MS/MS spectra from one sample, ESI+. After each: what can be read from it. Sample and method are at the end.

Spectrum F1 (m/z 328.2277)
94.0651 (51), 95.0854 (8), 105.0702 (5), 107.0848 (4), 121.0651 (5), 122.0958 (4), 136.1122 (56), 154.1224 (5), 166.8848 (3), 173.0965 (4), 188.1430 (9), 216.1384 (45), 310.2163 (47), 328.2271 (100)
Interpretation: C21H30NO2+; most likely C21H29NO2 as [M+H]+. No structure assigned. Likely class: Phenol ethers. Confidence 0.86. Eluted at 3.3 min.
Annotated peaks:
- 94.0651 C6H8N+
- 95.0854 C7H11+
- 105.0702 C8H9+
- 107.0848 C8H11+
- 121.0651 C8H9O+
- 122.0958 C8H12N+
- 136.1122 C9H14N+ (C12H16O2 lost)
- 154.1224 C9H16NO+ (C12H14O lost)
- 173.0965 C12H13O+ (C9H17NO lost)
- 188.1430 C13H18N+ (C8H12O2 lost)
- 216.1384 C14H18NO+ (C7H12O lost)
- 310.2163 C21H28NO+ (H2O lost)
- 328.2271 precursor

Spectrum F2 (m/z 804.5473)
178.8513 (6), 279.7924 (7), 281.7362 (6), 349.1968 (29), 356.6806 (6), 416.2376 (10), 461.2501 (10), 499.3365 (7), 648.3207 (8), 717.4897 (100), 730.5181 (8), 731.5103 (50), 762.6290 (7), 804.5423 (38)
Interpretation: Unknown. Eluted at 8.7 min.

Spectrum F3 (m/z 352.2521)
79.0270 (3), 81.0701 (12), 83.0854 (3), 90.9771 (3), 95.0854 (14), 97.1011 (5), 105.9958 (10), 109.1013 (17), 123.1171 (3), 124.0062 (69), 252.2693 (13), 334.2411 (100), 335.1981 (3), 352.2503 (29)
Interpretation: C17H38NO4S+; most likely C17H37NO4S as [M+H]+. No structure assigned. Likely class: Organic sulfonic acids and derivatives. Confidence 0.99. Eluted at 4.5 min.
Annotated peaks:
- 81.0701 C6H9+
- 95.0854 C7H11+
- 97.1011 C7H13+
- 105.9958 C2H4NO2S+
- 109.1013 C8H13+
- 124.0062 C2H6NO3S+
- 252.2693 C17H34N+ (H4O4S lost)
- 334.2411 C17H36NO3S+ (H2O lost)
- 352.2503 precursor
Ranked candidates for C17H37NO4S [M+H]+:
- Capnine, CC(C)CCCCCCCCCCCC(O)C(N)CS(=O)(=O)O 0.30
- CCCCCCCCCCCCCCC(O)C(N)CS(=O)(=O)O (in silico) 0.08
- something else 0.62

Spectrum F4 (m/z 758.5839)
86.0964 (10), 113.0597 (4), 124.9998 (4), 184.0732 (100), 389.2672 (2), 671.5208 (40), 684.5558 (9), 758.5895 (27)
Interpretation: No confident match or formula. Eluted at 8.7 min.

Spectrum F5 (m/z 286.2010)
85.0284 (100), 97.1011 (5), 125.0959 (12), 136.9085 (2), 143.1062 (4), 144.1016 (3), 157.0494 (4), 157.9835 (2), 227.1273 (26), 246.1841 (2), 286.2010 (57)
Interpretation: The ion is C15H28NO4+. Likely class: Fatty Acyls. Confidence 1.00. Eluted at 3.0 min.
Annotated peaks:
- 85.0284 C4H5O2+
- 97.1011 C7H13+ (C8H15NO4 lost)
- 125.0959 C8H13O+ (C7H15NO3 lost)
- 157.0494 C7H9O4+ (C8H19N lost)
- 227.1273 C12H19O4+ (C3H9N lost)
- 286.2010 precursor

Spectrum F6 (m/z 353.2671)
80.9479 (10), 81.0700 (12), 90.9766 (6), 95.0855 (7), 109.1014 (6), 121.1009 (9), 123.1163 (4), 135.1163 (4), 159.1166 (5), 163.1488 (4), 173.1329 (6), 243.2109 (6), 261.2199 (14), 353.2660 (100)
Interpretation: The ion is C21H37O4+. Confidence 1.00. Eluted at 5.6 min.
Annotated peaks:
- 81.0700 C6H9+
- 95.0855 C7H11+
- 109.1014 C8H13+
- 121.1009 C9H13+
- 123.1163 C9H15+
- 135.1163 C10H15+
- 159.1166 C12H15+ (C9H22O4 lost)
- 163.1488 C12H19+ (C9H18O4 lost)
- 173.1329 C13H17+ (C8H20O4 lost)
- 243.2109 C18H27+ (C3H10O4 lost)
- 261.2199 C18H29O+ (C3H8O3 lost)
- 353.2660 precursor

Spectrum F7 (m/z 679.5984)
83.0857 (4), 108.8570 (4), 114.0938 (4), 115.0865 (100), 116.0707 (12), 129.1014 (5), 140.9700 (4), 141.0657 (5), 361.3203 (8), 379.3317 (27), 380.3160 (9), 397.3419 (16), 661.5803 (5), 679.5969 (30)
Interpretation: C41H79N2O5+; most likely C41H78N2O5 as [M+H]+. No structure assigned. Likely class: Carboxylic acids and derivatives. Confidence 0.96. Eluted at 8.1 min.
Annotated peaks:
- 115.0865 C5H11N2O+
- 116.0707 C5H10NO2+
- 129.1014 C6H13N2O+
- 141.0657 C6H9N2O2+
- 361.3203 C23H41N2O+
- 379.3317 C23H43N2O2+
- 380.3160 C23H42NO3+
- 397.3419 C23H45N2O3+
- 679.5969 precursor
Ranked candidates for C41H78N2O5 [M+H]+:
- CCCCCCCCC=CCCCCCCCC(=O)OC(CCCCCCCCCCCCCCC)CC(=O)NC(CCCN)C(=O)O (in silico) 0.10
- CCCCCCCCC=CCCCCCCCC(=O)OC(CCCCCCCCC)CCCCCCCC(=O)NC(CCCN)C(=O)O 0.10
- something else 0.80

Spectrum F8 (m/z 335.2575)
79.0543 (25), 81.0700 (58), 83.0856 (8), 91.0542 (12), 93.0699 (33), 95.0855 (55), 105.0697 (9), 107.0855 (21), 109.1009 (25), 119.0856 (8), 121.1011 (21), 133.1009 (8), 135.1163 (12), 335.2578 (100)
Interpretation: The ion is C21H35O3+. Confidence 1.00. Eluted at 8.8 min.
Annotated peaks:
- 79.0543 C6H7+
- 81.0700 C6H9+
- 83.0856 C6H11+
- 91.0542 C7H7+
- 93.0699 C7H9+
- 95.0855 C7H11+
- 105.0697 C8H9+
- 107.0855 C8H11+
- 109.1009 C8H13+
- 119.0856 C9H11+
- 121.1011 C9H13+
- 133.1009 C10H13+
- 135.1163 C10H15+
- 335.2578 precursor

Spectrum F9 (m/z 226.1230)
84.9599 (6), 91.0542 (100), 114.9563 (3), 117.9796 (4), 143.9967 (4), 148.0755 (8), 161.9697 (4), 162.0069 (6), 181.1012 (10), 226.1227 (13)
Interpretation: The ion is C15H16NO+. Confidence 1.00. Eluted at 4.1 min.
Annotated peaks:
- 91.0542 C7H7+ (C8H9NO lost)
- 148.0755 C9H10NO+ (C6H6 lost)
- 181.1012 C14H13+ (CH3NO lost)
- 226.1227 precursor

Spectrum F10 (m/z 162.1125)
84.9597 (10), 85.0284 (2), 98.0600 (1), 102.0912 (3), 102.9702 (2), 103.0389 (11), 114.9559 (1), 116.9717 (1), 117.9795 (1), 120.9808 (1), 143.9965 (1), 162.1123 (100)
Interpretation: The ion is C7H16NO3+. Likely class: Organonitrogen compounds. Confidence 1.00. Eluted at 0.4 min.
Annotated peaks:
- 85.0284 C4H5O2+ (C3H11NO lost)
- 98.0600 C5H8NO+ (C2H8O2 lost)
- 102.0912 C5H12NO+ (C2H4O2 lost)
- 103.0389 C4H7O3+ (C3H9N lost)
- 162.1123 precursor

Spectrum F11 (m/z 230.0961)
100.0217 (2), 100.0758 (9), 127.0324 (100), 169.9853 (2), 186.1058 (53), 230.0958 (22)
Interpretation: The ion is C9H16N3O2S+. Likely class: Carboxylic acids and derivatives. Confidence 1.00. Eluted at 0.3 min.
Annotated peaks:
- 100.0758 C5H10NO+ (C4H6N2OS lost)
- 127.0324 C5H7N2S+ (C4H9NO2 lost)
- 186.1058 C8H16N3S+ (CO2 lost)
- 230.0958 precursor

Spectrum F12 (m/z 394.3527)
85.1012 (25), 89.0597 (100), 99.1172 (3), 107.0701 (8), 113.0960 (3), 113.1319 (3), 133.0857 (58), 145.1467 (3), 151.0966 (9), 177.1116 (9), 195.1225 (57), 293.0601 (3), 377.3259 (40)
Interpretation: C21H48NO5+; most likely C21H44O5 as [M+NH4]+. No structure assigned. Likely class: Organooxygen compounds. Confidence 0.95. Eluted at 6.1 min.
Annotated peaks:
- 85.1012 C6H13+
- 107.0701 C4H11O3+
- 151.0966 C6H15O4+
- 195.1225 C8H19O5+ (C13H29N lost)
- 377.3259 C21H45O5+ (NH3 lost)
Ranked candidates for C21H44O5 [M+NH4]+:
- 2-[2-[2-(2-tridecoxyethoxy)ethoxy]ethoxy]ethanol, CCCCCCCCCCCCCOCCOCCOCCOCCO 0.13
- 2-[2-[2-(2-tridecan-7-yloxyethoxy)ethoxy]ethoxy]ethanol, CCCCCCC(CCCCCC)OCCOCCOCCOCCO 0.06
- CCCCCCCCCCCC(C)OCCOCCOCCOCCO (in silico) 0.04
- something else 0.77

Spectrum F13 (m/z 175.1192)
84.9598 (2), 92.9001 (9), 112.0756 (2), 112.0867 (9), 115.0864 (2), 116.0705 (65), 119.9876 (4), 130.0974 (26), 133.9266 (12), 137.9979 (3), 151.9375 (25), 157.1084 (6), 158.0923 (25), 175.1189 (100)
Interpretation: C6H15N4O2+; most likely C6H14N4O2 as [M+H]+. No structure assigned. Confidence 0.94. Eluted at 0.3 min.
Annotated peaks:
- 112.0867 C5H10N3+ (CH5NO2 lost)
- 116.0705 C5H10NO2+ (CH5N3 lost)
- 130.0974 C5H12N3O+ (CH3NO lost)
- 157.1084 C6H13N4O+ (H2O lost)
- 158.0923 C6H12N3O2+ (NH3 lost)
- 175.1189 precursor
Ranked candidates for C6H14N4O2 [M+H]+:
- Arginine, NC(N)=NCCCC(N)C(=O)O 0.36
- something else 0.64

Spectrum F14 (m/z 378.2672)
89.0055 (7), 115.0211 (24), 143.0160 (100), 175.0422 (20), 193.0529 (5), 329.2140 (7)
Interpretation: The ion is C19H40NO4S+. Likely class: Carboxylic acids and derivatives. Confidence 0.97. Eluted at 7.9 min.
Annotated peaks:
- 89.0055 C3H5OS+
- 115.0211 C5H7OS+
- 143.0160 C6H7O2S+
- 175.0422 C7H11O3S+
- 193.0529 C7H13O4S+ (C12H27N lost)
- 329.2140 C18H33O3S+ (CH7NO lost)

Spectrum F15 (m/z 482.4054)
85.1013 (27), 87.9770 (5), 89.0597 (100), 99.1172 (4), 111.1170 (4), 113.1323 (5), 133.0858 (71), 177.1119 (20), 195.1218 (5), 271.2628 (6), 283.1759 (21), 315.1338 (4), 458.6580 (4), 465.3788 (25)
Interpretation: C25H56NO7+; most likely C25H52O7 as [M+NH4]+. No structure assigned. Likely class: Organooxygen compounds. Confidence 0.97. Eluted at 6.0 min.
Annotated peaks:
- 85.1013 C6H13+
- 99.1172 C7H15+
- 113.1323 C8H17+
- 195.1218 C8H19O5+
- 283.1759 C12H27O7+ (C13H29N lost)
- 465.3788 C25H53O7+ (NH3 lost)
Ranked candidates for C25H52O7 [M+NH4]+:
- CCCCCCCCCCCCCOCCOCCOCCOCCOCCOCCO 0.30
- CC(C)CCCCCCCCCCOCCOCCOCCOCCOCCOCCO 0.09
- something else 0.61

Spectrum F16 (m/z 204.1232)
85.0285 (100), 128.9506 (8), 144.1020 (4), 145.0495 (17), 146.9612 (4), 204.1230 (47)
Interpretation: Acetylcarnitine, CC(=O)OC(CC(=O)O)C[N+](C)(C)C; C9H18NO4, [M]+. No standard was run. Confidence 0.96. Eluted at 0.4 min.
Annotated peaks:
- 85.0285 C4H5O2+ acylcarnitine marker
- 144.1020 C7H14NO2+ (C2H4O2 lost)
- 145.0495 C6H9O4+ (*CC(CC(=O)O)OC(C)=O)
- 204.1230 precursor
Ranked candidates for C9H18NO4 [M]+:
- Acetylcarnitine, CC(=O)OC(CC(=O)O)C[N+](C)(C)C 0.96
- something else 0.04

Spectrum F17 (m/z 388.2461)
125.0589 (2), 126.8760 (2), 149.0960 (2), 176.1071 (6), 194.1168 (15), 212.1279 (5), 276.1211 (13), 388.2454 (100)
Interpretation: C21H35NNaO4+; most likely C21H35NO4 as [M+Na]+. No structure assigned. Another ion of the same compound would help confirm this. Confidence 0.91. Eluted at 6.3 min.
Annotated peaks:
- 125.0589 C7H9O2+
- 149.0960 C10H13O+
- 176.1071 C11H14NO+
- 194.1168 C11H16NO2+ (C10H19NaO2 lost)
- 212.1279 C11H18NO3+ (C10H17NaO lost)
- 276.1211 C13H19NNaO4+ (C8H16 lost)
- 388.2454 precursor

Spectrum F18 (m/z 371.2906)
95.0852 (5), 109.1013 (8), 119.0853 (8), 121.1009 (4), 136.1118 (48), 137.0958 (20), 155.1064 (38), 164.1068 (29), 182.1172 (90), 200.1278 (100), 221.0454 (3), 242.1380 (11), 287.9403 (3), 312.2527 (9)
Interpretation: The ion is C20H39N2O4+. Likely class: Fatty Acyls. Confidence 1.00. Eluted at 6.1 min.
Annotated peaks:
- 95.0852 C7H11+
- 109.1013 C8H13+
- 119.0853 C9H11+
- 136.1118 C9H14N+
- 137.0958 C9H13O+
- 155.1064 C9H15O2+
- 164.1068 C10H14NO+
- 182.1172 C10H16NO2+ (C10H23NO2 lost)
- 200.1278 C10H18NO3+ (C10H21NO lost)
- 242.1380 C12H20NO4+ (C8H19N lost)
- 312.2527 C18H34NO3+ (C2H5NO lost)

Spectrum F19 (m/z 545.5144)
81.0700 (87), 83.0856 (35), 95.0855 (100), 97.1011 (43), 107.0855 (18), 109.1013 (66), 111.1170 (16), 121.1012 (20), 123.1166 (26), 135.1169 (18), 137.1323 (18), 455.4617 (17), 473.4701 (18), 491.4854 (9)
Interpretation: C33H69O5+; most likely C33H68O5 as [M+H]+. No structure assigned. Confidence 0.97. Eluted at 6.7 min.
Annotated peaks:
- 81.0700 C6H9+
- 83.0856 C6H11+
- 95.0855 C7H11+
- 97.1011 C7H13+
- 107.0855 C8H11+
- 109.1013 C8H13+
- 111.1170 C8H15+
- 121.1012 C9H13+
- 123.1166 C9H15+
- 135.1169 C10H15+
- 137.1323 C10H17+
- 455.4617 C33H59+ (H10O5 lost)
- 473.4701 C33H61O+ (H8O4 lost)

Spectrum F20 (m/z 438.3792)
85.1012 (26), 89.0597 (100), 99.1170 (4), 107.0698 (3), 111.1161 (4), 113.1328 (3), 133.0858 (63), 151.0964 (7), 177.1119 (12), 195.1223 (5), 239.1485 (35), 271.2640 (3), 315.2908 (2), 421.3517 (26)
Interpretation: C23H52NO6+; most likely C23H48O6 as [M+NH4]+. No structure assigned. Likely class: Organooxygen compounds. Confidence 0.99. Eluted at 6.0 min.
Annotated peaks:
- 85.1012 C6H13+
- 111.1161 C8H15+
- 151.0964 C6H15O4+
- 195.1223 C8H19O5+
- 239.1485 C10H23O6+ (C13H29N lost)
- 421.3517 C23H49O6+ (NH3 lost)
Ranked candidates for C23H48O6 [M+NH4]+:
- 2-[2-[2-[2-(2-tridecoxyethoxy)ethoxy]ethoxy]ethoxy]ethanol, CCCCCCCCCCCCCOCCOCCOCCOCCOCCO 0.30
- something else 0.70

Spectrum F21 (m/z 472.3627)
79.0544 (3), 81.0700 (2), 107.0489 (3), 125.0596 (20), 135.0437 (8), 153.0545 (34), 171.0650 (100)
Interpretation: C26H50NO6+; most likely C26H46O6 as [M+NH4]+. No structure assigned. Confidence 0.92. Eluted at 9.0 min.
Annotated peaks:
- 125.0596 C7H9O2+
- 135.0437 C8H7O2+
- 153.0545 C8H9O3+
- 171.0650 C8H11O4+

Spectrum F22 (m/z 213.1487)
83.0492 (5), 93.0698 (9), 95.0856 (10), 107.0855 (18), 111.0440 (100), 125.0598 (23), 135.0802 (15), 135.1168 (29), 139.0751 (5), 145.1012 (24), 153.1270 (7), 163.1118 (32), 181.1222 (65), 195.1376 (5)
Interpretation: The ion is C12H21O3+. Confidence 1.00. Eluted at 4.6 min.
Annotated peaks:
- 83.0492 C5H7O+ (C7H14O2 lost)
- 93.0698 C7H9+ (C5H12O3 lost)
- 95.0856 C7H11+ (C5H10O3 lost)
- 107.0855 C8H11+ (C4H10O3 lost)
- 111.0440 C6H7O2+ (C6H14O lost)
- 125.0598 C7H9O2+ (C5H12O lost)
- 135.0802 C9H11O+ (C3H10O2 lost)
- 135.1168 C10H15+ (C2H6O3 lost)
- 139.0751 C8H11O2+ (C4H10O lost)
- 145.1012 C11H13+ (CH8O3 lost)
- 153.1270 C10H17O+ (C2H4O2 lost)
- 163.1118 C11H15O+ (CH6O2 lost)
- 181.1222 C11H17O2+ (CH4O lost)
- 195.1376 C12H19O2+ (H2O lost)

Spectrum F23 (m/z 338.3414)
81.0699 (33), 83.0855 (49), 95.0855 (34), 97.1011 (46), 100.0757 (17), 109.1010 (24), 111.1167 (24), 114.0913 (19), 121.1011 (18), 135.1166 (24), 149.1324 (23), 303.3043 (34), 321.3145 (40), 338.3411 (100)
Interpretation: C22H44NO+; most likely C22H43NO as [M+H]+. No structure assigned. Likely class: Fatty Acyls. Confidence 0.96. Eluted at 9.1 min.
Annotated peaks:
- 81.0699 C6H9+
- 83.0855 C6H11+
- 95.0855 C7H11+
- 97.1011 C7H13+
- 100.0757 C5H10NO+
- 109.1010 C8H13+
- 111.1167 C8H15+
- 114.0913 C6H12NO+
- 121.1011 C9H13+
- 135.1166 C10H15+
- 149.1324 C11H17+ (C11H27NO lost)
- 303.3043 C22H39+ (H2O + NH3 lost)
- 321.3145 C22H41O+ (NH3 lost)
- 338.3411 precursor

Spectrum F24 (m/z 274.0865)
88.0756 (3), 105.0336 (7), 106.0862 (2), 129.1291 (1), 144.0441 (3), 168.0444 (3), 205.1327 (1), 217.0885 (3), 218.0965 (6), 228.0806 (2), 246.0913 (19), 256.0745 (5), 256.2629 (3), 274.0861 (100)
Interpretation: C18H12NO2+; most likely C18H11NO2 as [M+H]+. No structure assigned. Confidence 0.91. Eluted at 4.2 min.
Annotated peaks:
- 105.0336 C7H5O+ (C11H7NO lost)
- 144.0441 C9H6NO+ (C9H6O lost)
- 168.0444 C11H6NO+ (C7H6O lost)
- 217.0885 C16H11N+•
- 218.0965 C16H12N+ (C2O2 lost)
- 228.0806 C17H10N+ (CH2O2 lost)
- 246.0913 C17H12NO+ (CO lost)
- 256.0745 C18H10NO+ (H2O lost)
- 274.0861 precursor
Ranked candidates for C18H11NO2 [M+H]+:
- 2-(1H-indol-3-yl)naphthalene-1,4-dione, O=C1C=C(c2c[nH]c3ccccc23)C(=O)c2ccccc21 0.12
- 1-phenyl-9H-carbazole-3,4-dione, O=C1C=C(c2ccccc2)c2[nH]c3ccccc3c2C1=O 0.06
- Quinoline Yellow SS, O=C1c2ccccc2C(=O)C1c1ccc2ccccc2n1 0.05
- O=C1C=C(c2ccccc2)C(=O)c2c1[nH]c1ccccc21 (in silico) 0.05
- something else 0.72

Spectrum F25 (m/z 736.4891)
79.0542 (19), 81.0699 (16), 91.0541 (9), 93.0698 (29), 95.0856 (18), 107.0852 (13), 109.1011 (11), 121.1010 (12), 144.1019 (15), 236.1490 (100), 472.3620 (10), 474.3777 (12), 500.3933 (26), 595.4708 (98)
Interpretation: [M+H]+ of PE 36:6, C41H70NO8P (rule-based lipid annotation). Eluted at 8.9 min.
Annotated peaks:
- 79.0542 C6H7+
- 81.0699 C6H9+
- 91.0541 C7H7+
- 93.0698 C7H9+
- 95.0856 C7H11+
- 107.0852 C8H11+
- 109.1011 C8H13+
- 121.1010 C9H13+
- 144.1019 C7H14NO2+
- 236.1490 C10H22NO5+
- 595.4708 C39H63O4+ (C2H8NO4P lost)

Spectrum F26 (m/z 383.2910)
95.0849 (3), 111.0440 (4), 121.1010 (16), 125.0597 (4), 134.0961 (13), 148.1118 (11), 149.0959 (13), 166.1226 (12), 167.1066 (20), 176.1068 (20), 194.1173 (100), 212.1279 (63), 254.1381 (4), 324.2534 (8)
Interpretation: C21H39N2O4+; most likely C21H35NO4 as [M+NH4]+. No structure assigned. Confidence 0.98. Eluted at 6.3 min.
Annotated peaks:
- 111.0440 C6H7O2+
- 121.1010 C9H13+
- 134.0961 C9H12N+
- 148.1118 C10H14N+
- 149.0959 C10H13O+
- 166.1226 C10H16NO+
- 167.1066 C10H15O2+
- 176.1068 C11H14NO+
- 194.1173 C11H16NO2+ (C10H23NO2 lost)
- 212.1279 C11H18NO3+ (C10H21NO lost)
- 254.1381 C13H20NO4+ (C8H19N lost)
- 324.2534 C19H34NO3+ (C2H5NO lost)

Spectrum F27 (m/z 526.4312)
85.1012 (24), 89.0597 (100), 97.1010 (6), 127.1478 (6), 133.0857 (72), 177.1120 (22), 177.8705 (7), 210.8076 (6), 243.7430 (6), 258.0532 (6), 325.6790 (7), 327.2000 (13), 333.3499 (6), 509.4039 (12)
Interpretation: C27H60NO8+; most likely C27H56O8 as [M+NH4]+. No structure assigned. Likely class: Organooxygen compounds. Confidence 0.95. Eluted at 5.9 min.
Annotated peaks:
- 85.1012 C6H13+
- 97.1010 C7H13+
- 127.1478 C9H19+
- 327.2000 C14H31O8+ (C13H29N lost)
- 333.3499 C24H45+ (C3H15NO8 lost)
- 509.4039 C27H57O8+ (NH3 lost)
Ranked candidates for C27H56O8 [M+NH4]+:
- CCCCCCCCCCCCCOCCOCCOCCOCCOCCOCCOCCO 0.19
- CCCCCCCCCCCC(C)OCCOCCOCCOCCOCCOCCOCCO (in silico) 0.10
- something else 0.71

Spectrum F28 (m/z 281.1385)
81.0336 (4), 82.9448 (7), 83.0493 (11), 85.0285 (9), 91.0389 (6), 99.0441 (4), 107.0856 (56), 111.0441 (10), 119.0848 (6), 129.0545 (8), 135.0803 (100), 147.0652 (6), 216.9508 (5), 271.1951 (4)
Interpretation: The ion is C15H21O5+. Confidence 0.99. Eluted at 4.4 min.
Annotated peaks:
- 81.0336 C5H5O+
- 83.0493 C5H7O+ (C10H14O4 lost)
- 85.0285 C4H5O2+ (C11H16O3 lost)
- 91.0389 C3H7O3+ (C12H14O2 lost)
- 99.0441 C5H7O2+ (C10H14O3 lost)
- 107.0856 C8H11+ (C7H10O5 lost)
- 111.0441 C6H7O2+ (C9H14O3 lost)
- 119.0848 C9H11+ (C6H10O5 lost)
- 129.0545 C6H9O3+ (C9H12O2 lost)
- 135.0803 C9H11O+ (C6H10O4 lost)
- 147.0652 C6H11O4+ (C9H10O lost)
Ranked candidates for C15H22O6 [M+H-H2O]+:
- Cc1ccc(C2OC(CO)C(O)C(C(O)CO)O2)cc1C 0.09
- Cc1ccc(C2OCC(O)C(C(O)C(O)CO)O2)c(C)c1 0.05
- something else 0.86

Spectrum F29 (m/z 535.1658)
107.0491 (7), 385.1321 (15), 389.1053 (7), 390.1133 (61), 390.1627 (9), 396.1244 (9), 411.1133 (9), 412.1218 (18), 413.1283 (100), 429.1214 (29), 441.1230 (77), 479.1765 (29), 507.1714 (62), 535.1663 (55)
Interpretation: C35H23N2O4+; most likely C35H22N2O4 as [M+H]+. No structure assigned. Confidence 0.92. Eluted at 4.4 min.
Annotated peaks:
- 107.0491 C7H7O+
- 385.1321 C27H17N2O+ (C8H6O3 lost)
- 390.1133 C26H16NO3+ (C9H7NO lost)
- 396.1244 C25H18NO4+ (C10H5N lost)
- 411.1133 C28H15N2O2+ (C7H8O2 lost)
- 413.1283 C28H17N2O2+ (C7H6O2 lost)
- 429.1214 C28H17N2O3+ (C7H6O lost)
- 441.1230 C29H17N2O3+ (C6H6O lost)
- 479.1765 C33H23N2O2+ (C2O2 lost)
- 507.1714 C34H23N2O3+ (CO lost)
- 535.1663 precursor
Ranked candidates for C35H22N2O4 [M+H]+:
- O=C1C(=Cc2ccc(O)cc2)c2[nH]c3ccccc3c2C1=C1C(=O)C(c2ccc(O)cc2)c2[nH]c3ccccc3c21 (in silico) 0.14
- something else 0.86

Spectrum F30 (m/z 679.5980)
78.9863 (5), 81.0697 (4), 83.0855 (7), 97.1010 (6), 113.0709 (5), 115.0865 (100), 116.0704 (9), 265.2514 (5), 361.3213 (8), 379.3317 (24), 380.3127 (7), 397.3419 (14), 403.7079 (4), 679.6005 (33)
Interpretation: C41H79N2O5+; most likely C41H78N2O5 as [M+H]+. No structure assigned. Likely class: Carboxylic acids and derivatives. Confidence 0.95. Eluted at 8.8 min.
Annotated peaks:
- 81.0697 C6H9+
- 83.0855 C6H11+
- 97.1010 C7H13+
- 113.0709 C5H9N2O+
- 115.0865 C5H11N2O+
- 116.0704 C5H10NO2+
- 265.2514 C18H33O+
- 361.3213 C23H41N2O+
- 379.3317 C23H43N2O2+
- 397.3419 C23H45N2O3+
- 679.6005 precursor
Ranked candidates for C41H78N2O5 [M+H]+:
- CCCCCCCCC=CCCCCCCCC(=O)OC(CCCCCCCCCCCCCCC)CC(=O)NC(CCCN)C(=O)O (in silico) 0.10
- CCCCCCCCC=CCCCCCCCC(=O)OC(CCCCCCCCC)CCCCCCCC(=O)NC(CCCN)C(=O)O 0.10
- something else 0.80

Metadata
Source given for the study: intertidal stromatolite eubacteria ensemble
Instrument: Q Exactive
Preparation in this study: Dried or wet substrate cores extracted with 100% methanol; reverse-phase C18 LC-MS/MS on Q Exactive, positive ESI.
Extract: methanol (100%)
Material: stromatolite substrate core
Core depth: middle
Time: day 1
Setting: Middle of pool
Method: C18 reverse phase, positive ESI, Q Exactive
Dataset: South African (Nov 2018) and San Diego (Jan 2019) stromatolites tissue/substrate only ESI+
